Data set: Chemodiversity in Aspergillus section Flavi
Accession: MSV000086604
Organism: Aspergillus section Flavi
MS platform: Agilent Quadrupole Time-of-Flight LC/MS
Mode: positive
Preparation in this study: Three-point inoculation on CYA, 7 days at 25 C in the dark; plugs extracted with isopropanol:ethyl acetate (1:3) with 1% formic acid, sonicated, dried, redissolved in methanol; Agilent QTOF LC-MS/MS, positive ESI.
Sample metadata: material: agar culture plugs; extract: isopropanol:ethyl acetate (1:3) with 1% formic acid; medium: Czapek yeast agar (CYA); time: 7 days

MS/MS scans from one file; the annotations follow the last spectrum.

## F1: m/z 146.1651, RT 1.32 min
{"mz_values": [58.0645, 72.0806, 72.9373, 73.0164, 84.0808, 90.9028, 112.0941, 112.1120, 129.1098, 130.0852], "intensity_values": [126, 1000, 169, 22, 235, 66, 44, 281, 43, 38], "ion": ["C3H8N+", "C4H10N+ (*CCCCN)", "", "", "", "", "", "", "", ""]}
## F2: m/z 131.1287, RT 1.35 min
{"mz_values": [43.0284, 44.0486, 55.0287, 55.0539, 55.9338, 60.0555, 68.9817, 72.0805, 89.9306, 97.0749], "intensity_values": [728, 386, 410, 260, 31, 395, 105, 1000, 118, 75], "ion": ["", "C2H6N+", "C2H3N2+", "", "", "", "", "C4H10N+ (*CCCCN)", "", ""]}
## F3: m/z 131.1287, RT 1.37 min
{"mz_values": [41.0387, 43.0285, 44.0491, 55.0285, 55.0541, 60.0550, 63.9271, 68.9815, 71.0730, 72.0805], "intensity_values": [58, 708, 225, 352, 266, 170, 77, 46, 49, 1000], "ion": ["C3H5+", "", "C2H6N+", "C2H3N2+", "", "", "", "", "", "C4H10N+ (*CCCCN)"]}
## F4: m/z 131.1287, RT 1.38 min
{"mz_values": [60.0554, 72.0809, 97.0765, 110.0087, 114.1025, 131.1293], "intensity_values": [510, 1000, 60, 33, 347, 295], "ion": ["", "C4H10N+ (*CCCCN)", "", "", "C5H12N3+", "precursor"]}
## F5: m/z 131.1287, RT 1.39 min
{"mz_values": [43.0284, 44.0357, 44.0485, 53.0378, 55.0287, 55.0536, 60.0550, 68.9531, 70.9788, 72.0808], "intensity_values": [1000, 38, 105, 182, 99, 234, 195, 44, 35, 614], "ion": ["", "", "C2H6N+", "", "C2H3N2+", "", "", "", "", "C4H10N+ (*CCCCN)"]}
## F6: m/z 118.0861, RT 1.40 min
{"mz_values": [58.0648, 59.0730, 118.0864], "intensity_values": [979, 1000, 538], "ion": ["C3H8N+", "", "precursor"]}
## F7: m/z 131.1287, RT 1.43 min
{"mz_values": [43.0286, 44.0360, 44.0492, 55.0295, 55.0540, 60.0549, 72.0810, 97.0759, 97.1017], "intensity_values": [128, 192, 83, 424, 330, 92, 1000, 169, 21], "ion": ["", "", "C2H6N+", "C2H3N2+", "", "", "C4H10N+ (*CCCCN)", "", ""]}
## F8: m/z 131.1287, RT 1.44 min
{"mz_values": [43.0284, 44.0354, 44.0492, 55.0285, 55.0538, 55.0831, 60.0552, 72.0807, 73.1019], "intensity_values": [646, 31, 34, 241, 370, 20, 321, 1000, 28], "ion": ["", "", "C2H6N+", "C2H3N2+", "", "", "", "C4H10N+ (*CCCCN)", ""]}

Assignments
F1 (146.1651): Best structure, with high confidence: spermidine, NCCCCNCCCN (C7H19N3, [M+H]+).
Ranked candidates for C7H19N3 [M+H]+: spermidine, NCCCCNCCCN: 0.91; none of these: 0.09
F2 (131.1287): C5H14N4, seen as [M+H]+. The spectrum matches Agmatine, N=C(N)NCCCCN (MSI level 2).
F3 (131.1287): Level 2: Agmatine | C5H14N4 | [M+H]+ | N=C(N)NCCCCN
F4 (131.1287): Agmatine, C5H14N4, [M+H]+, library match (level 2). SMILES N=C(N)NCCCCN
F5 (131.1287): [M+H]+ of Agmatine (C5H14N4); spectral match. N=C(N)NCCCCN
F6 (118.0861): Composition C5H12NO2+; not identified further.
F7 (131.1287): [M+H]+, C5H14N4, N=C(N)NCCCCN, Agmatine [level 2]
F8 (131.1287): Putatively Agmatine (C5H14N4, [M+H]+): N=C(N)NCCCCN
